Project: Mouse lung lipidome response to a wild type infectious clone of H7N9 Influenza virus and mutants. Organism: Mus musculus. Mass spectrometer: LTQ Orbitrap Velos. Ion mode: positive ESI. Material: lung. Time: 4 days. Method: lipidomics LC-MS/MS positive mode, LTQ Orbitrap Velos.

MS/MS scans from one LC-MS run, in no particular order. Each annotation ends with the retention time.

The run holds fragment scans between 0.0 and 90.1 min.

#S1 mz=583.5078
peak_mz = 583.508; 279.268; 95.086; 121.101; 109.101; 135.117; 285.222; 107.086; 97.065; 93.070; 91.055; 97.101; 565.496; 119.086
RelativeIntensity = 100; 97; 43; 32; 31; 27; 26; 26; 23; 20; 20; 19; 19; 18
ion = C39H67O3+ (precursor); C19H35O+; C7H11+; C9H13+; C8H13+; C10H15+; C20H29O+; C8H11+; C6H9O+; C7H9+; C7H7+; C7H13+; C39H65O2+ (loss of H2O); C9H11+
Which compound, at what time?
Best ion formula, uncertain: C39H67O3+. (p = 0.51). Elutes at 47.1 min.

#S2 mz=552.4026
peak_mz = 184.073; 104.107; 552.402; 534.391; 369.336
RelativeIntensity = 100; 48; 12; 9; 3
ion = C5H15NO4P+; C5H14NO+; C28H59NO7P+ (precursor); C28H57NO6P+ (loss of H2O); -
Annotation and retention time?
Lipid: LPC 20:0 (C28H58NO7P, [M+H]+). Branching and the place of the chain on the backbone are not determined. Elutes at 28.3 min.

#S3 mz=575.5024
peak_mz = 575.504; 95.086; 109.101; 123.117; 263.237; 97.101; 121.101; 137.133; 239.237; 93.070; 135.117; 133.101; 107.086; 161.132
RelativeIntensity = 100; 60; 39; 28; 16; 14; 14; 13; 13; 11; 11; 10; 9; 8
ion = C37H67O4+ (precursor); C7H11+; C8H13+; C9H15+; C18H31O+; C7H13+; C9H13+; C10H17+; C16H31O+; C7H9+; C10H15+; C10H13+; C8H11+; C12H17+
Which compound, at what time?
Ion C37H67O4+, likely [M+H-H2O]+ of C37H68O5; structure open. Class: Glycerolipids. (p = 0.95). Elutes at 52.8 min.

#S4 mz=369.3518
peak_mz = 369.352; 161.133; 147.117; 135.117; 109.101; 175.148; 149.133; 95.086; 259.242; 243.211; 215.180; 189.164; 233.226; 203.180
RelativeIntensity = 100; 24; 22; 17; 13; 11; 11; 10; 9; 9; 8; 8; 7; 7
ion = C27H45+ (precursor); C12H17+; C11H15+; C10H15+; C8H13+; C13H19+ (loss of C14H26); C11H17+; C7H11+; C19H31+ (loss of C8H14); C18H27+ (loss of C9H18); C16H23+ (loss of C11H22); C14H21+ (loss of C13H24); C17H29+ (loss of C10H16); C15H23+ (loss of C12H22)
What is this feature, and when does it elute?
Composition C27H45+; not identified further. Class: Steroids and steroid derivatives. (p = 1.00). Elutes at 49.8 min.

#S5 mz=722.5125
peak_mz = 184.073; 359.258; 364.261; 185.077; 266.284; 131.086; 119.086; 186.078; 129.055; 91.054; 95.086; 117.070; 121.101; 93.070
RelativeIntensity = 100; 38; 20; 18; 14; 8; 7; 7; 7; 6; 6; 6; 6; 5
ion = C5H15NO4P+; C23H35O3+; C18H39NO4P+; -; C18H36N+; C10H11+; C9H11+; -; C6H9O3+; C7H7+; C7H11+; C9H9+; C9H13+; C7H9+
Which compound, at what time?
Composition C41H73NO7P+; not identified further. Class: Glycerophospholipids. (p = 1.00). Elutes at 52.1 min.

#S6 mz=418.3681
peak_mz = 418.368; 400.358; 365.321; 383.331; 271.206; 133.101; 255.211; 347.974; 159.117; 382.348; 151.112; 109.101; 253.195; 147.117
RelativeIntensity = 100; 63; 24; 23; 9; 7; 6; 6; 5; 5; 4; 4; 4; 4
ion = C27H48NO2+ (precursor); C27H46NO+ (loss of H2O); C27H41+ (loss of 2 H2O + NH3); C27H43O+ (loss of H2O + NH3); -; C10H13+; -; -; C12H15+; C27H44N+ (loss of 2 H2O); C10H15O+; C8H13+; -; C11H15+
What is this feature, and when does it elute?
Composition C27H48NO2+; not identified further. Class: Steroids and steroid derivatives. (p = 1.00). Elutes at 49.8 min.

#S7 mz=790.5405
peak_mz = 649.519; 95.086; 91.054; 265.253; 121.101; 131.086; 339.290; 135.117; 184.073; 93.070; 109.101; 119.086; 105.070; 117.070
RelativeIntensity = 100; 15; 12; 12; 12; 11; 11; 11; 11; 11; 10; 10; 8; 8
ion = C43H69O4+ (loss of C2H8NO4P); C7H11+; C7H7+; C18H33O+; C9H13+; C10H11+; C21H39O3+; C10H15+; C5H15NO4P+; C7H9+; C8H13+; C9H11+; C8H9+; C9H9+
Annotation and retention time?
Composition C45H77NO8P+; not identified further. (p = 1.00). Elutes at 52.2 min.

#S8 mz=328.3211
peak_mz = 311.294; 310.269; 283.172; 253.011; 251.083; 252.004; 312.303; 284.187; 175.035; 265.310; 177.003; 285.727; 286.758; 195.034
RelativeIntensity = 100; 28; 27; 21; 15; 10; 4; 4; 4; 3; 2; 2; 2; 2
ion = C20H39O2+ (loss of NH3); -; -; -; -; -; -; -; -; -; -; -; -; -
What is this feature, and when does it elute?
Composition C20H42NO2+; not identified further. (p = 0.99). Elutes at 26.8 min.
Chance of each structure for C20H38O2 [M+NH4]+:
oleyl acetate, CCCCCCCCC=CCCCCCCCCOC(C)=O, p=14%
Vaccenyl acetate, CCCCCCC=CCCCCCCCCCCOC(C)=O, p=3%
icosane-2,11-dione, CCCCCCCCCC(=O)CCCCCCCCC(C)=O, p=3%
something else, p=80%

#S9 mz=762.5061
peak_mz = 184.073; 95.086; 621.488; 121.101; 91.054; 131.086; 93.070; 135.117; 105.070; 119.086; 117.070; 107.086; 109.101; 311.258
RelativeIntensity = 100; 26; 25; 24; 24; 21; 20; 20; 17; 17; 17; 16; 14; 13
ion = C5H15NO4P+; C7H11+; C41H65O4+ (loss of C2H8NO4P); C9H13+; C7H7+; C10H11+; C7H9+; C10H15+; C8H9+; C9H11+; C9H9+; C8H11+; C8H13+; C19H35O3+
Which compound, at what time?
Composition C43H73NO8P+; not identified further. Class: Glycerophospholipids. (p = 1.00). Elutes at 47.4 min.

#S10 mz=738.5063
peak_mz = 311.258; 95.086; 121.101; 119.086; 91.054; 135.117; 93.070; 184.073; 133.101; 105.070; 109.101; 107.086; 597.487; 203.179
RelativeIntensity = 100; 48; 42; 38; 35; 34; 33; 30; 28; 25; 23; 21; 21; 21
ion = C19H35O3+; C7H11+; C9H13+; C9H11+; C7H7+; C10H15+; C7H9+; C5H15NO4P+; C10H13+; C8H9+; C8H13+; C8H11+; -; C15H23+
Annotation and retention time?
Composition C41H73NO8P+; not identified further. Class: Glycerophospholipids. (p = 1.00). Elutes at 48.4 min.

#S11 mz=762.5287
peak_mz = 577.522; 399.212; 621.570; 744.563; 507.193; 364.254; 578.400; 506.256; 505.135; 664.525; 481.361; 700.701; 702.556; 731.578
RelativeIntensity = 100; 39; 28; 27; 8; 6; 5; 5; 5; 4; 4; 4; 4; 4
ion = C37H69O4+ (loss of C3H8NO6P); -; -; -; -; -; -; -; -; C36H75NO7P+ (loss of C4H2O3); -; -; -; -
Annotation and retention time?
Fragments are those of a phosphatidylserine. Mass fits PS 34:1, C40H76NO10P, as [M+H]+. Sum composition; the individual chains are not resolved. Elutes at 37.7 min.

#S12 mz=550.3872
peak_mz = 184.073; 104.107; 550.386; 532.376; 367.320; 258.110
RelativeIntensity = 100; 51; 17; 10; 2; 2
ion = C5H15NO4P+; C5H14NO+; C28H57NO7P+ (precursor); C28H55NO6P+ (loss of H2O); -; -
Which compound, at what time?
Fragments are those of a lysophosphatidylcholine. Mass fits LPC 20:1, C28H56NO7P, as [M+H]+. Elutes at 23.5 min.
